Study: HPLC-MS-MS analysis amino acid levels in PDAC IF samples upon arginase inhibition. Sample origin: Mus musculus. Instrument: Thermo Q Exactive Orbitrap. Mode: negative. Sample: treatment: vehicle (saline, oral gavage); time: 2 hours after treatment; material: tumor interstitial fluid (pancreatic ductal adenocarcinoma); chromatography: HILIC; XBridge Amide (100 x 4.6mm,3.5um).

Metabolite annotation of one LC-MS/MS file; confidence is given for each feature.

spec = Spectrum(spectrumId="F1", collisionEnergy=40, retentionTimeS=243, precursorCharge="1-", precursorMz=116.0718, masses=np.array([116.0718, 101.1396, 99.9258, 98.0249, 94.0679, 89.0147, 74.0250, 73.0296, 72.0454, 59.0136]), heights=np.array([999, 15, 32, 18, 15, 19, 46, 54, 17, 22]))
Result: Ion formula C5H10NO2-; adduct and structure open. Class: Carboxylic acids and derivatives.
Peak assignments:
  116.0718 = C5H10NO2- precursor
  74.0250 = C2H4NO2-
  73.0296 = C3H5O2-
  72.0454 = C3H6NO-
  59.0136 = C2H3O2-

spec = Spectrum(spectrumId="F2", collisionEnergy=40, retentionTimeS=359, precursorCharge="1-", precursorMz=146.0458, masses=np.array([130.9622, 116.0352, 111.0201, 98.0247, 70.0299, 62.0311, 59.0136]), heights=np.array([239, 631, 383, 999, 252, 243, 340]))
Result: Ion formula C5H8NO4-; adduct and structure open.
Peak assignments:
  116.0352 = C4H6NO3-
  98.0247 = C4H4NO2-
  70.0299 = C3H4NO-
  59.0136 = C2H3O2-

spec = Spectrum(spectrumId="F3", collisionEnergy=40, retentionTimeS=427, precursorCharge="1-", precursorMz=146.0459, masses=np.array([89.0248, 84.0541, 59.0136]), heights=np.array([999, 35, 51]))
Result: Likely formula C5H9NO4 ([M-H]-, ion C5H8NO4-). Class: Carboxylic acids and derivatives.
Peak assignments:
  89.0248 = C3H5O3-
  59.0136 = C2H3O2-

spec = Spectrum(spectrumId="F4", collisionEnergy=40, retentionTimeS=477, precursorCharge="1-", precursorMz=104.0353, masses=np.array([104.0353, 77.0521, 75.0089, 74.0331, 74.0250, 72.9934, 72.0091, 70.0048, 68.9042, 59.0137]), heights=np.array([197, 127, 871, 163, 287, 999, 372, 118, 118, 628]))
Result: Likely formula C3H7NO3 ([M-H]-, ion C3H6NO3-).
Peak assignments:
  104.0353 = C3H6NO3- precursor
  75.0089 = C2H3O3-
  74.0250 = C2H4NO2-
  72.9934 = C2HO3-
  72.0091 = C2H2NO2-
  59.0137 = C2H3O2-

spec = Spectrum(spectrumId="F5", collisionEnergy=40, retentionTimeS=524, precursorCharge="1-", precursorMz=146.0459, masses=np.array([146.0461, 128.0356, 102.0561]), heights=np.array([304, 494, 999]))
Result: [M-H]- of C5H9NO4: glutamic acid, NC(CCC(=O)O)C(=O)O. Class: Carboxylic acids and derivatives.
Candidates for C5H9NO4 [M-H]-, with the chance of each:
  glutamic acid, NC(CCC(=O)O)C(=O)O 96%
  something else 4%
Peak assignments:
  146.0461 = C5H8NO4- precursor
  128.0356 = C5H6NO3-
  102.0561 = C4H8NO2-

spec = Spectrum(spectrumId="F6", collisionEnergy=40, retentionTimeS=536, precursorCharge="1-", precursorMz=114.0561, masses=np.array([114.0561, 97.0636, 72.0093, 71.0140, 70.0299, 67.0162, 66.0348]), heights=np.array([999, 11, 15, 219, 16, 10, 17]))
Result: Likely formula C5H9NO2 ([M-H]-, ion C5H8NO2-). Class: Carboxylic acids and derivatives.
Peak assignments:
  114.0561 = C5H8NO2- precursor
  72.0093 = C2H2NO2-
  71.0140 = C3H3O2-
  70.0299 = C3H4NO-
  66.0348 = C4H4N-

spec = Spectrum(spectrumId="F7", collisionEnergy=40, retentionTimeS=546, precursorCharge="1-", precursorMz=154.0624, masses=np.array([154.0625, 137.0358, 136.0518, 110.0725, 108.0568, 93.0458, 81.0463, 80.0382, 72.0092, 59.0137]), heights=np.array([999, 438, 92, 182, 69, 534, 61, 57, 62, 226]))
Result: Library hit: histidine; C6H9N3O2; [M-H]-; c1nc[nH]c1CC(N)C(=O)O.
Peak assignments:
  154.0625 = C6H8N3O2- precursor
  137.0358 = C6H5N2O2-
  136.0518 = C6H6N3O-
  110.0725 = C5H8N3-
  108.0568 = C5H6N3-
  93.0458 = C5H5N2-
  81.0463 = C4H5N2-
  80.0382 = C4H4N2-•
  72.0092 = C2H2NO2-

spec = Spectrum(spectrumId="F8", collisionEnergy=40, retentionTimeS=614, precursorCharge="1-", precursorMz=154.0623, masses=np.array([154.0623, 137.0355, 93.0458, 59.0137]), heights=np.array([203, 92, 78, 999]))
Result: Ion formula C6H8N3O2-; adduct and structure open. Class: Carboxylic acids and derivatives.
Peak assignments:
  154.0623 = C6H8N3O2- precursor
  137.0355 = C6H5N2O2-
  93.0458 = C5H5N2-
  59.0137 = C2H3O2-

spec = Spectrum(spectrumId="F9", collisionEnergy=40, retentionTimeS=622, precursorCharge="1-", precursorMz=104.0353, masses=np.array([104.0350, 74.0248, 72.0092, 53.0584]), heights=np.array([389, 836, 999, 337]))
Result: Likely formula C3H7NO3 ([M-H]-, ion C3H6NO3-). Class: Carboxylic acids and derivatives.
Candidates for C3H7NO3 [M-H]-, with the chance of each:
  SERINE, NC(CO)C(=O)O 48%
  2,3-dihydroxypropanamide, NC(=O)C(O)CO 9%
  something else 43%
Peak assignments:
  104.0350 = C3H6NO3- precursor
  74.0248 = C2H4NO2-
  72.0092 = C2H2NO2-

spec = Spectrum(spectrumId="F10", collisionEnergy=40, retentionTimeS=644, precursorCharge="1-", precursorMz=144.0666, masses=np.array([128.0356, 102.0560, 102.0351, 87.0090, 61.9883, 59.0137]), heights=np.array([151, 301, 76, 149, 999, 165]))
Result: Ion formula probably C6H10NO3-.
Peak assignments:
  128.0356 = C5H6NO3-
  102.0560 = C4H8NO2-
  87.0090 = C3H3O3-
  59.0137 = C2H3O2-

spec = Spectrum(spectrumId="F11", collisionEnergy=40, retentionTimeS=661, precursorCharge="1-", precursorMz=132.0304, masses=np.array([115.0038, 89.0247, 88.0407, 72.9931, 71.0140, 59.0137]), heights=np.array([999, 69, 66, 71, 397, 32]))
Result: Ion formula C4H6NO4-; adduct and structure open. Class: Carboxylic acids and derivatives.
Peak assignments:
  115.0038 = C4H3O4-
  89.0247 = C3H5O3-
  88.0407 = C3H6NO2-
  72.9931 = C2HO3-
  71.0140 = C3H3O2-

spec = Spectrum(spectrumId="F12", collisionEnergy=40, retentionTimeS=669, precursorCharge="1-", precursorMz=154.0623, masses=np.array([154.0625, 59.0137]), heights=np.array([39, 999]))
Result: Ion formula C6H8N3O2-; adduct and structure open.
Peak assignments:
  154.0625 = C6H8N3O2- precursor
  59.0137 = C2H3O2-

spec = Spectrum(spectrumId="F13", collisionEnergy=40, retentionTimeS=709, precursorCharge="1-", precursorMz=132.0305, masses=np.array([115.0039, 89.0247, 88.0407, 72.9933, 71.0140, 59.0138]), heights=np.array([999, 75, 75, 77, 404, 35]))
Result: Ion formula C4H6NO4-; adduct and structure open.
Peak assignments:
  115.0039 = C4H3O4-
  89.0247 = C3H5O3-
  88.0407 = C3H6NO2-
  72.9933 = C2HO3-
  71.0140 = C3H3O2-
